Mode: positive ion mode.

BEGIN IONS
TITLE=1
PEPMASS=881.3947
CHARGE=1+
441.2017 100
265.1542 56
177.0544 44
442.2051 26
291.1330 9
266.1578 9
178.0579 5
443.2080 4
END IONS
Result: Ion formula C48H57N4O12+; adduct and structure open. Confidence 0.97. Retention 262 s.
Annotated peaks: 441.2017: C24H29N2O6+; 291.1330: C15H19N2O4+; 265.1542: C14H21N2O3+; 177.0544: C10H9O3+

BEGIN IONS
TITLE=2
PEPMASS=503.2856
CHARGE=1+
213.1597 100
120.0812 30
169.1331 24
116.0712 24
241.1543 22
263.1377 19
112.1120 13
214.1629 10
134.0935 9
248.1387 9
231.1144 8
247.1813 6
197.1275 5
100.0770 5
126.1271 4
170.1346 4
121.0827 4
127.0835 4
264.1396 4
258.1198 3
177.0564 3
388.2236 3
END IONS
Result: Ion C26H39N4O6+, likely [M+H]+ of C26H38N4O6; structure open. Confidence 0.92. Retention 252 s.
Annotated peaks: 263.1377: C14H19N2O3+; 248.1387: C13H18N3O2+; 247.1813: C15H23N2O+; 241.1543: C12H21N2O3+; 213.1597: C11H21N2O2+; 197.1275: C10H17N2O2+; 169.1331: C9H17N2O+; 126.1271: C8H16N+; 120.0812: C8H10N+; 116.0712: C5H10NO2+; 112.1120: C7H14N+

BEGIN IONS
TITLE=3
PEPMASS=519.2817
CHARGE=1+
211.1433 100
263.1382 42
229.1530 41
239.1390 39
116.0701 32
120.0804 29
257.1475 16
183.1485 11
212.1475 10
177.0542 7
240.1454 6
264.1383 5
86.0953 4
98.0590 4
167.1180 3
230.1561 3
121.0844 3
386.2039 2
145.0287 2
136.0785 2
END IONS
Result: Ion formula C26H39N4O7+; adduct and structure open. Class: Carboxylic acids and derivatives. Confidence 0.91. Retention 219 s.
Annotated peaks: 264.1383: C18H18NO+; 263.1382: C14H19N2O3+; 239.1390: C12H19N2O3+; 211.1433: C11H19N2O2+; 183.1485: C10H19N2O+; 177.0542: C10H9O3+; 120.0804: C8H10N+; 116.0701: C5H10NO2+

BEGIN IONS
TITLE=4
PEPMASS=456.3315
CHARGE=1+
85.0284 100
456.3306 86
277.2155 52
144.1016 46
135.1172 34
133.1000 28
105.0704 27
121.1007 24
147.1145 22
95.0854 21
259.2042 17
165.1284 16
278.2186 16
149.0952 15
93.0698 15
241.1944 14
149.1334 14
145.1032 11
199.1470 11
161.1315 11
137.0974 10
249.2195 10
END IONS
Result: Lipid: CAR 18:2;O2 (C25H45NO6, [M+H]+). The places of the oxygens and of any double bond are not determined. Retention 363 s.
Annotated peaks: 456.3306: C25H46NO6+ (precursor); 277.2155: C18H29O2+; 249.2195: C17H29O+; 241.1944: C18H25+; 199.1470: C15H19+; 161.1315: C12H17+; 149.0952: C10H13O+; 144.1016: C7H14NO2+; 135.1172: C10H15+; 133.1000: C10H13+; 121.1007: C9H13+; 105.0704: C8H9+; 95.0854: C7H11+; 93.0698: C7H9+; 85.0284: C4H5O2+

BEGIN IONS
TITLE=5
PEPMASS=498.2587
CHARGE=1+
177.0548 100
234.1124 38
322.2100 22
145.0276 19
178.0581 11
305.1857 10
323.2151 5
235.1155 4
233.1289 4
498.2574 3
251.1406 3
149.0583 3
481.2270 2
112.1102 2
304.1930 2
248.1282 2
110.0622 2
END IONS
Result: Putatively Di-feruloyl-spermidine (C27H35N3O6, [M+H]+): COc1cc(C=CC(=O)NCCCCNCCCNC(=O)C=Cc2ccc(O)c(OC)c2)ccc1O. (Phenols). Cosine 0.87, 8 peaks. Retention 229 s.
Annotated peaks: 498.2574: C27H36N3O6+ (precursor); 305.1857: C17H25N2O3+; 234.1124: C13H16NO3+ from *CCCNC(=O)C=Cc1ccc(O)c(OC)c1; 177.0548: C10H9O3+ feruloyl acylium; 145.0276: C9H5O2+

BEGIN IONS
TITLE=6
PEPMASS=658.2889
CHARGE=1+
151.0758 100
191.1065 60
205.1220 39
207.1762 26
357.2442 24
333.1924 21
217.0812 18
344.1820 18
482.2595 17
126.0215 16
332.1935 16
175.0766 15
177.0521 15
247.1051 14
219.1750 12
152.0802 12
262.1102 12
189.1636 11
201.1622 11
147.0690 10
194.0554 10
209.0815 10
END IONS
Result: Formula only (level 4): C33H36FN9O5, [M+H]+. Retention 289 s.
Annotated peaks: 262.1102: C12H13FN5O+; 217.0812: C8H13N2O5+; 207.1762: C11H24FO2+; 194.0554: C8H8N3O3+; 175.0766: C8H12FO3+

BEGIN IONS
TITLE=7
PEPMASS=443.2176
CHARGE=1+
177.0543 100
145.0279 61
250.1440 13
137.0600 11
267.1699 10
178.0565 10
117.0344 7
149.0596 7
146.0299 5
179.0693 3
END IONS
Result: Ion formula C24H31N2O6+; adduct and structure open. Class: Cinnamic acids and derivatives. Confidence 0.95. Retention 249 s.
Annotated peaks: 267.1699: C14H23N2O3+; 250.1440: C14H20NO3+; 177.0543: C10H9O3+; 149.0596: C9H9O2+; 145.0279: C9H5O2+; 137.0600: C8H9O2+

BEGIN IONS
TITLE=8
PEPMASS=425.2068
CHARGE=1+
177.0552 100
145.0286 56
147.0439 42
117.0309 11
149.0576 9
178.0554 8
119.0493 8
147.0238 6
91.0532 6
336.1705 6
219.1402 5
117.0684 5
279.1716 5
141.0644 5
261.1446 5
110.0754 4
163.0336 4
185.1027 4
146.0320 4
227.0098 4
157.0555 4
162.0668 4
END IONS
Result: Ion C24H29N2O5+, likely [M+H]+ of C24H28N2O5; structure open. Class: Cinnamic acids and derivatives. Confidence 0.91. Retention 270 s.
Annotated peaks: 261.1446: C11H21N2O5+; 177.0552: C10H9O3+; 147.0439: C9H7O2+; 145.0286: C9H5O2+; 119.0493: C8H7O+; 91.0532: C7H7+

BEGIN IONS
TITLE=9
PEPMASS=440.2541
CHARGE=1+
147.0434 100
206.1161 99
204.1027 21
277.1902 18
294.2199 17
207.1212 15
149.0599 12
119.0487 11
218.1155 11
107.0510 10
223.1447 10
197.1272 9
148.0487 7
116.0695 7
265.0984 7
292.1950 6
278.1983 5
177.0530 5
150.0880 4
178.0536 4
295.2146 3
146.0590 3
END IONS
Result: Ion C25H34N3O4+, likely [M+H]+ of C25H33N3O4; structure open. Confidence 0.96. Retention 217 s.
Annotated peaks: 294.2199: C21H28N+; 277.1902: C16H25N2O2+; 223.1447: C12H19N2O2+; 206.1161: C12H16NO2+; 197.1272: C10H17N2O2+; 149.0599: C9H9O2+; 147.0434: C9H7O2+; 119.0487: C8H7O+; 116.0695: C5H10NO2+
Chance of each structure for C25H33N3O4 [M+H]+: O=C(C=Cc1ccc(O)cc1)NCCCCNCCCNC(=O)CCc1ccc(O)cc1 (in silico) (0.19); other (0.81)

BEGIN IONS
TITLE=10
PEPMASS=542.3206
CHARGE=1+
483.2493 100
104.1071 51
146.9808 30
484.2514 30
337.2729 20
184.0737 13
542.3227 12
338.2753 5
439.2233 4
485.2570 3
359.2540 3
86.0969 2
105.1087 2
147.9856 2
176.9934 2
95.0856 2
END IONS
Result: Ion formula C26H50NNaO7P+; adduct and structure open. Class: Glycerophospholipids. Confidence 0.99. Retention 386 s.
Annotated peaks: 542.3227: C26H50NNaO7P+ (precursor); 483.2493: C23H41NaO7P+ loss of C3H9N; 337.2729: C21H37O3+; 146.9808: C2H5NaO4P+; 104.1071: C5H14NO+

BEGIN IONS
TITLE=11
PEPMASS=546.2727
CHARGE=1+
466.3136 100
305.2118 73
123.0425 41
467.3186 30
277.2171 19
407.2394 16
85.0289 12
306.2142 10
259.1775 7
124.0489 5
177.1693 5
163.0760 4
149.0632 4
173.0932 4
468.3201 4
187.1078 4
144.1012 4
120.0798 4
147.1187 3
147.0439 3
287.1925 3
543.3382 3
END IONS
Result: Ion C26H44NO9S+, likely [M+H]+ of C26H43NO9S; structure open. Confidence 0.93. Retention 315 s.
Annotated peaks: 466.3136: C26H44NO6+ loss of SO3; 305.2118: C19H29O3+; 277.2171: C18H29O2+; 163.0760: C10H11O2+; 149.0632: C6H13O2S+; 85.0289: C4H5O2+
Chance of each structure for C26H43NO9S [M+H]+: C[N+](C)(C)CC(CC(=O)[O-])OC(=O)CCCCCCCCCCCCc1cc(O)cc(OS(=O)(=O)O)c1 (in silico) (0.22); other (0.78)

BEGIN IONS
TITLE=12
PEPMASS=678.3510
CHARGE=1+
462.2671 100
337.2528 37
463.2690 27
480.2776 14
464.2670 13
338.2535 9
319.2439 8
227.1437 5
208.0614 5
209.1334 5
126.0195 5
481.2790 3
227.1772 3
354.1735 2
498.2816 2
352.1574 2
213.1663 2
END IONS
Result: Ion C32H56NO12S+, likely [M+H]+ of C32H55NO12S; structure open. Class: Steroids and steroid derivatives. Confidence 0.95. Retention 259 s.
Annotated peaks: 464.2670: C22H42NO7S+; 462.2671: C22H40NO9+; 337.2528: C24H33O+; 319.2439: C21H35S+; 227.1437: C16H19O+
Chance of each structure for C32H55NO12S [M+H]+: CC(CCC(=O)NCCS(=O)(=O)O)C1CCC2C3C(O)CC4CC(OC5OC(CO)C(O)C(O)C5O)CCC4(C)C3CC(O)C12C (0.43); other (0.57)

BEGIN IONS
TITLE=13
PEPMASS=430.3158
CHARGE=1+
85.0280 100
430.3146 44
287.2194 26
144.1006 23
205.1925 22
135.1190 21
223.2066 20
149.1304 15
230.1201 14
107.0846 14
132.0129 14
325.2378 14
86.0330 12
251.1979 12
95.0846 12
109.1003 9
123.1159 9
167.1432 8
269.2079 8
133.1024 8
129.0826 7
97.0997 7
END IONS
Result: [M+H]+ of CAR 16:1;O2, C23H43NO6 (rule-based lipid annotation). Retention 346 s.
Annotated peaks: 430.3146: C23H44NO6+ (precursor); 325.2378: C19H33O4+; 167.1432: C11H19O+; 123.1159: C9H15+; 109.1003: C8H13+; 107.0846: C8H11+; 95.0846: C7H11+; 85.0280: C4H5O2+

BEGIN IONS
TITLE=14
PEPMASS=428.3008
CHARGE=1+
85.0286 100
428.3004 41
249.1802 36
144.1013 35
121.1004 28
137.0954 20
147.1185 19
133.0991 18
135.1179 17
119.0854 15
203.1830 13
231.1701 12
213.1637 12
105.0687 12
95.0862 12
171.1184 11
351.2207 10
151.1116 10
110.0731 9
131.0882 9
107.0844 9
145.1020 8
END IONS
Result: Level 3: CAR 16:2;O2 | C23H41NO6 | [M+H]+. Retention 328 s.
Annotated peaks: 428.3004: C23H42NO6+ (precursor); 213.1637: C16H21+; 151.1116: C10H15O+; 144.1013: C7H14NO2+; 137.0954: C9H13O+; 121.1004: C9H13+; 119.0854: C9H11+; 107.0844: C8H11+; 105.0687: C8H9+; 95.0862: C7H11+; 85.0286: C4H5O2+

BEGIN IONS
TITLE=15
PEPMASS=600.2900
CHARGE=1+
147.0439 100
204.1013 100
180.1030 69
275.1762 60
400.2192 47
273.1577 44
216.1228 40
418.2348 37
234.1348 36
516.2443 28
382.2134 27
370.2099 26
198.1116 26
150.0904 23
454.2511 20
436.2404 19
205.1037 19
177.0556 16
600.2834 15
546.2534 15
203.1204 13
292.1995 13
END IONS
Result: Ion C31H42N3O9+, likely [M+H]+ of C31H41N3O9; structure open. Confidence 0.93. Retention 220 s.
Annotated peaks: 600.2834: C31H42N3O9+ (precursor); 546.2534: C28H38N2O9+•; 516.2443: C27H36N2O8+•; 400.2192: C19H32N2O7+•; 275.1762: C16H23N2O2+; 234.1348: C13H18N2O2+•; 216.1228: C10H18NO4+; 204.1013: C12H14NO2+; 198.1116: C10H16NO3+; 150.0904: C9H12NO+; 147.0439: C9H7O2+
Chance of each structure for C31H41N3O9 [M+H]+: O=C(C=Cc1ccc(O)cc1)NCCCN(CCCCNCC(=O)C(O)C(O)C(O)CO)C(=O)C=Cc1ccc(O)cc1 (in silico) (0.15); other (0.85)

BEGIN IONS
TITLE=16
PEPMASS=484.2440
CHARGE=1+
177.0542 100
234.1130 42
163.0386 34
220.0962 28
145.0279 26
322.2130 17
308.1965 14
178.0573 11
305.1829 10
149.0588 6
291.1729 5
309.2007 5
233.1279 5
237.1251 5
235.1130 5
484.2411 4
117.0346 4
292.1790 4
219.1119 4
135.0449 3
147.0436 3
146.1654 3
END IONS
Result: Caffeoyl,feruloyl-spermidine, COc1cc(C=CC(=O)NCCCCNCCCNC(=O)C=Cc2ccc(O)c(O)c2)ccc1O or a close isomer (C26H33N3O6, [M+H]+). Confidence 0.94. Retention 217 s.
Annotated peaks: 484.2411: C26H34N3O6+ (precursor); 322.2130: C17H28N3O3+; 308.1965: C16H26N3O3+; 292.1790: C19H22N3+; 291.1729: C21H23O+; 234.1130: C13H16NO3+; 233.1279: C13H17N2O2+; 220.0962: C12H14NO3+; 177.0542: C10H9O3+; 163.0386: C9H7O3+; 149.0588: C9H9O2+; 145.0279: C9H5O2+
Chance of each structure for C26H33N3O6 [M+H]+: Caffeoyl,feruloyl-spermidine, COc1cc(C=CC(=O)NCCCCNCCCNC(=O)C=Cc2ccc(O)c(O)c2)ccc1O (0.19); COc1cc(C=CC(=O)N(CCCCN)CCCNC(=O)C=Cc2ccc(O)c(O)c2)ccc1O (in silico) (0.03); other (0.78)

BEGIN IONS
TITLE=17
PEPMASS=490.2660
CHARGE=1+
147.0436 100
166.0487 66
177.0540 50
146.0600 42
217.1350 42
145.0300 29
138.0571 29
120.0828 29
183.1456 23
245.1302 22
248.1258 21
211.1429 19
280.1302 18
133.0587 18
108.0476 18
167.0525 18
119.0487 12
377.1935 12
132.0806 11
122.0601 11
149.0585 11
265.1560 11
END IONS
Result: Ion C24H36N5O6+, likely [M+H]+ of C24H35N5O6; structure open. Confidence 0.91. Retention 234 s.
Annotated peaks: 265.1560: C17H19N3+•; 211.1429: C11H19N2O2+; 177.0540: C10H9O3+; 166.0487: C8H8NO3+; 147.0436: C9H7O2+; 146.0600: C9H8NO+; 132.0806: C9H10N+; 122.0601: C7H8NO+; 119.0487: C8H7O+

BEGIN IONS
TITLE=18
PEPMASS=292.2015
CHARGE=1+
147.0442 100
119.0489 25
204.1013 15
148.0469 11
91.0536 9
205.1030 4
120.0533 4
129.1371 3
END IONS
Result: Ion C16H26N3O2+, likely [M+H]+ of C16H25N3O2; structure open. Confidence 0.95. Retention 226 s.
Annotated peaks: 204.1013: C12H14NO2+ loss of C4H12N2; 147.0442: C9H7O2+; 119.0489: C8H7O+; 91.0536: C7H7+
Chance of each structure for C16H25N3O2 [M+H]+: p-Coumaroyl spermidine, NCCCNCCCCNC(=O)C=Cc1ccc(O)cc1 (0.18); NCCCCNCCCNC(=O)C=Cc1ccc(O)cc1 (in silico) (0.16); other (0.66)

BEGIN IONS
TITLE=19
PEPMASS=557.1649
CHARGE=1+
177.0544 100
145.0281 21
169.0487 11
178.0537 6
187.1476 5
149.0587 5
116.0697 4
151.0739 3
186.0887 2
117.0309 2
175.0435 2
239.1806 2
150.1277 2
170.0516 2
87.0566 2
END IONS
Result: Ion formula C28H29O12+; adduct and structure open. Confidence 0.91. Retention 318 s.
Annotated peaks: 187.1476: C14H19+; 177.0544: C10H9O3+; 169.0487: C8H9O4+; 149.0587: C9H9O2+; 145.0281: C9H5O2+

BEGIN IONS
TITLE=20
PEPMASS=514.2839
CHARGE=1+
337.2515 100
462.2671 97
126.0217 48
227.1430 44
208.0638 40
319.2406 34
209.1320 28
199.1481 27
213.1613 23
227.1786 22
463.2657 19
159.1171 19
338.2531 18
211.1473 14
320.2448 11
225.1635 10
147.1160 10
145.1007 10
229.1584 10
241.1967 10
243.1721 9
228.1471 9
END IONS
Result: Ion formula C26H44NO7S+; adduct and structure open. Class: Steroids and steroid derivatives. Confidence 0.97. Retention 273 s.
Annotated peaks: 337.2515: C24H33O+; 319.2406: C24H31+; 229.1584: C16H21O+; 227.1786: C17H23+; 227.1430: C16H19O+; 225.1635: C17H21+; 211.1473: C16H19+; 209.1320: C16H17+; 208.0638: C7H14NO4S+; 199.1481: C15H19+; 159.1171: C12H15+; 147.1160: C11H15+; 145.1007: C11H13+; 126.0217: C2H8NO3S+

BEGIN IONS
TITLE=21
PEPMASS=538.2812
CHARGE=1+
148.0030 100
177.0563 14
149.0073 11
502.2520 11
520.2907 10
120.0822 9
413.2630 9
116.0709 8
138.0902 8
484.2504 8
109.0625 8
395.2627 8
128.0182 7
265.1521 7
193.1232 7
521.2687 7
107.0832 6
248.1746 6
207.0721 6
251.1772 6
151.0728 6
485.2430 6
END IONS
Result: Ion formula C26H45NNaO7S+; adduct and structure open. Class: Steroids and steroid derivatives. Confidence 0.98. Retention 257 s.
Annotated peaks: 177.0563: C13H7N+•; 151.0728: C7H12NaO2+; 138.0902: C8H12NO+; 128.0182: CH6NO6+; 116.0709: C5H10NO2+; 109.0625: C5H10NaO+

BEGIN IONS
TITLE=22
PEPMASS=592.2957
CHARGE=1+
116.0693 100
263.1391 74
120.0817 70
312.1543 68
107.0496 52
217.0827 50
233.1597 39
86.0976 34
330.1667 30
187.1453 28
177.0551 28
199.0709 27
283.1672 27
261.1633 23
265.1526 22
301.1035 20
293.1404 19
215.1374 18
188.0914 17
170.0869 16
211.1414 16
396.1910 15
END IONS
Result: Ion C28H42N5O9+, likely [M+H]+ of C28H41N5O9; structure open. Class: Polypeptides. Confidence 0.95. Retention 229 s.
Annotated peaks: 396.1910: C22H26N3O4+; 312.1543: C14H22N3O5+; 301.1035: C12H17N2O7+; 263.1391: C14H19N2O3+; 261.1633: C20H21+; 233.1597: C9H21N4O3+; 217.0827: C8H13N2O5+; 211.1414: C9H17N5O+•; 199.0709: C8H11N2O4+; 188.0914: C8H14NO4+; 177.0551: C10H9O3+; 107.0496: C7H7O+

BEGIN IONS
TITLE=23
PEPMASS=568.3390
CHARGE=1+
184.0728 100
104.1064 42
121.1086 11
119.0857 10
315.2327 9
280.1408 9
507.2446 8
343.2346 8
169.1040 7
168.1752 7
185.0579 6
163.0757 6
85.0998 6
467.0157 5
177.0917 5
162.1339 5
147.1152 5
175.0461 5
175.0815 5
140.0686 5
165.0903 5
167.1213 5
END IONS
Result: [M+H]+ of LPC 22:6, C30H50NO7P (rule-based lipid annotation). The chain is known only by its carbons and double bonds. Retention 388 s.
Annotated peaks: 315.2327: C21H31O2+; 185.0579: C5H14O5P+; 184.0728: C5H15NO4P+; 177.0917: C11H13O2+; 168.1752: C11H22N+; 165.0903: C10H13O2+; 163.0757: C10H11O2+; 119.0857: C9H11+; 104.1064: C5H14NO+

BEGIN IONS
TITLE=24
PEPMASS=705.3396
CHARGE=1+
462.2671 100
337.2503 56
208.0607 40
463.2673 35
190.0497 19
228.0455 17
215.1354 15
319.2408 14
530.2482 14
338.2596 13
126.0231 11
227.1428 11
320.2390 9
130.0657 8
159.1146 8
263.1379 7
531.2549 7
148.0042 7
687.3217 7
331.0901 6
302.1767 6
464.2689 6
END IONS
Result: Formula only (level 4): C38H43F3N6O4, [M+H]+. Retention 305 s.
Annotated peaks: 687.3217: C38H42F3N6O3+ loss of H2O; 263.1379: C14H19N2O3+; 148.0042: C4H3FNO4+

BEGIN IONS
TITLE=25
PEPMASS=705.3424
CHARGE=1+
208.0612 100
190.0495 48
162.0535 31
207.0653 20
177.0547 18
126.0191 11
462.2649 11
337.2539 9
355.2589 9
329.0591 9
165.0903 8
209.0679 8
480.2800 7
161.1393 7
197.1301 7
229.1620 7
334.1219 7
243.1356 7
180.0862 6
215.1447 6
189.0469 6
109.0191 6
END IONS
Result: Ion C35H43F2N10O4+; neutral C35H42F2N10O4, RDBE 19; structure open. Retention 283 s.
Annotated peaks: 215.1447: C12H20FO2+; 197.1301: C7H18FN2O3+; 190.0495: C10H8NO3+; 165.0903: C10H13O2+; 161.1393: C6H17N4O+; 109.0191: C5H2FN2+

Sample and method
Organism: Mus musculus
MS platform: maXis
This injection: material: feces; extract: methanol-water (7:3); health: healthy; treatment: gavage of Glycocholic acid; background: antibiotic treated (ampicillin, vancomycin, neomycin, metronidazole); method: C18 reverse phase, ESI positive, maXis Impact HD
Project: Antibiotic Mice All Tissue
Keywords: Antibiotics, Bile Acids, Mice tissue
